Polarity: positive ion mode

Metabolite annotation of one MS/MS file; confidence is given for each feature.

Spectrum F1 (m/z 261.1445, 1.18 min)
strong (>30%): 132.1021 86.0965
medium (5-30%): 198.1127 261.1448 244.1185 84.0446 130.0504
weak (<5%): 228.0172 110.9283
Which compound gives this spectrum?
gamma-Glutamylleucine, C11H20N2O5, [M+H]+, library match (level 2). SMILES CC(C)CC(NC(=O)CCC(N)C(=O)O)C(=O)O Isomers are not excluded.
Peaks:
  84.0446 C4H6NO+
  86.0965 C5H12N+
  130.0504 C5H8NO3+
  132.1021 C6H14NO2+
  198.1127 C10H16NO3+ (loss of CH5NO2)
  244.1185 C11H18NO5+ (loss of NH3)
  261.1448 C11H21N2O5+ (precursor)

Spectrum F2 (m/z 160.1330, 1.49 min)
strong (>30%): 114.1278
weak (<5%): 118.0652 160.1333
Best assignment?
Ion formula C8H18NO2+; adduct and structure open. Estimated probability 1.00.
Peaks:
  114.1278 C7H16N+ (loss of CH2O2)
  160.1333 C8H18NO2+ (precursor)

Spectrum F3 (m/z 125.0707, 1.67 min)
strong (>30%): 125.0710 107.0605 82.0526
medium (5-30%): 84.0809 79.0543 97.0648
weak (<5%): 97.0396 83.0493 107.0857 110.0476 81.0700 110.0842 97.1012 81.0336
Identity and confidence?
Ion C6H9N2O+, likely [M+H]+ of C6H8N2O; structure open. Estimated probability 0.94.
Peaks:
  83.0493 C5H7O+ (loss of CH2N2)
  97.0396 C4H5N2O+ (loss of C2H4)
  107.0605 C6H7N2+ (loss of H2O)
  125.0710 C6H9N2O+ (precursor)

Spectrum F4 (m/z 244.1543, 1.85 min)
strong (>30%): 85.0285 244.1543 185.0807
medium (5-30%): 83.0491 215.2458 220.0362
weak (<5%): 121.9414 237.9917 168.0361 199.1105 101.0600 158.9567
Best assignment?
Ion formula C12H22NO4+; adduct and structure open. Class: Fatty Acyls. Estimated probability 1.00.
Peaks:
  83.0491 C5H7O+
  85.0285 C4H5O2+
  101.0600 C5H9O2+
  185.0807 C9H13O4+ (loss of C3H9N)
  244.1543 C12H22NO4+ (precursor)

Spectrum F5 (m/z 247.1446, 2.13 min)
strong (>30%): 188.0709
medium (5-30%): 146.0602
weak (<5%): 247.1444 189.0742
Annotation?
Ion formula C14H19N2O2+; adduct and structure open. Estimated probability 1.00.
Peaks:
  146.0602 C9H8NO+
  188.0709 C11H10NO2+ (loss of C3H9N)
  247.1444 C14H19N2O2+ (precursor)

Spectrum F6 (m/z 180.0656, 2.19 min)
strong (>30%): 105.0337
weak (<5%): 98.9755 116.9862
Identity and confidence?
Ion formula C9H10NO3+; adduct and structure open. Estimated probability 1.00.
Peaks:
  105.0337 C7H5O+ (loss of C2H5NO2)

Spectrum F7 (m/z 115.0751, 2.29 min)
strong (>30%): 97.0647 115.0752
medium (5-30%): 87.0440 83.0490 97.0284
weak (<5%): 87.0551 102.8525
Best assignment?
Ion C6H11O2+, likely [M+H]+ of C6H10O2; structure open. Estimated probability 0.93.
Peaks:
  83.0490 C5H7O+ (loss of CH4O)
  87.0440 C4H7O2+ (loss of C2H4)
  97.0647 C6H9O+ (loss of H2O)
  115.0752 C6H11O2+ (precursor)
Ranked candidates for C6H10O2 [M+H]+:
  3-hexenoic acid, CCC=CCC(=O)O (0.19)
  5-Hexanolide, CC1CCCC(=O)O1 (0.06)
  Hexane-2,5-dione, CC(=O)CCC(C)=O (0.06)
  4-Methyl-2-pentenoic acid, CC(C)C=CC(=O)O (0.05)
  Cyclopentanecarboxylic acid, O=C(O)C1CCCC1 (0.04)
  none of these (0.60)

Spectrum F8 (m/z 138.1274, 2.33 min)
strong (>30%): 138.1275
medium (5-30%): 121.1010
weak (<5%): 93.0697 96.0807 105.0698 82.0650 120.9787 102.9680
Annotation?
Ion formula C9H16N+; adduct and structure open. Estimated probability 1.00.
Peaks:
  82.0650 C5H8N+ (loss of C4H8)
  93.0697 C7H9+ (loss of C2H7N)
  96.0807 C6H10N+ (loss of C3H6)
  121.1010 C9H13+ (loss of NH3)
  138.1275 C9H16N+ (precursor)

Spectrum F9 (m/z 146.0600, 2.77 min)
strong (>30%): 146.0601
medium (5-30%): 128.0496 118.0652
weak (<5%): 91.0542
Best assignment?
Ion formula C9H8NO+; adduct and structure open. Estimated probability 1.00.
Peaks:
  91.0542 C7H7+ (loss of C2HNO)
  118.0652 C8H8N+ (loss of CO)
  128.0496 C9H6N+ (loss of H2O)
  146.0601 C9H8NO+ (precursor)

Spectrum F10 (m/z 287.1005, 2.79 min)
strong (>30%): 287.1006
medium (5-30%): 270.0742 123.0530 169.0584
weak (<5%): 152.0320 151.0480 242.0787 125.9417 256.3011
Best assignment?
[M+Na]+, C13H16N2O4, NC(=O)CCC(NC(=O)Cc1ccccc1)C(=O)O, Phenylacetylglutamine [level 2].
Peaks:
  123.0530 C4H8N2NaO+
  151.0480 C5H8N2NaO2+
  152.0320 C5H7NNaO3+
  169.0584 C5H10N2NaO3+
  270.0742 C13H13NNaO4+ (loss of NH3)
  287.1006 C13H16N2NaO4+ (precursor)

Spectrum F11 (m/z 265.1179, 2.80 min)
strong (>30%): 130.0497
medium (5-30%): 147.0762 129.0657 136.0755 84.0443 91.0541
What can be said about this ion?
Neutral formula C13H16N2O4 ([M+H]+); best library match Phenylacetylglutamine, SMILES NC(=O)CCC(NC(=O)Cc1ccccc1)C(=O)O.
Peaks:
  84.0443 C4H6NO+
  91.0541 C7H7+ benzyl/tropylium
  129.0657 C5H9N2O2+
  130.0497 C5H8NO3+ (piece *C(CCC(N)=O)C(=O)O)
  136.0755 C8H10NO+ (piece *NC(=O)Cc1ccccc1)
  147.0762 C5H11N2O3+ (piece *NC(CCC(N)=O)C(=O)O)

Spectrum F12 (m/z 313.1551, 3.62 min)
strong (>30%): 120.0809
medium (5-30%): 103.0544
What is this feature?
Phe-Phe, NC(Cc1ccccc1)C(=O)NC(Cc1ccccc1)C(=O)O or a close isomer (C18H20N2O3, [M+H]+). Estimated probability 0.96.
Peaks:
  103.0544 C8H7+
  120.0809 C8H10N+
Ranked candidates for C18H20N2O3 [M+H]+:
  Phe-Phe, NC(Cc1ccccc1)C(=O)NC(Cc1ccccc1)C(=O)O (0.96)
  none of these (0.04)
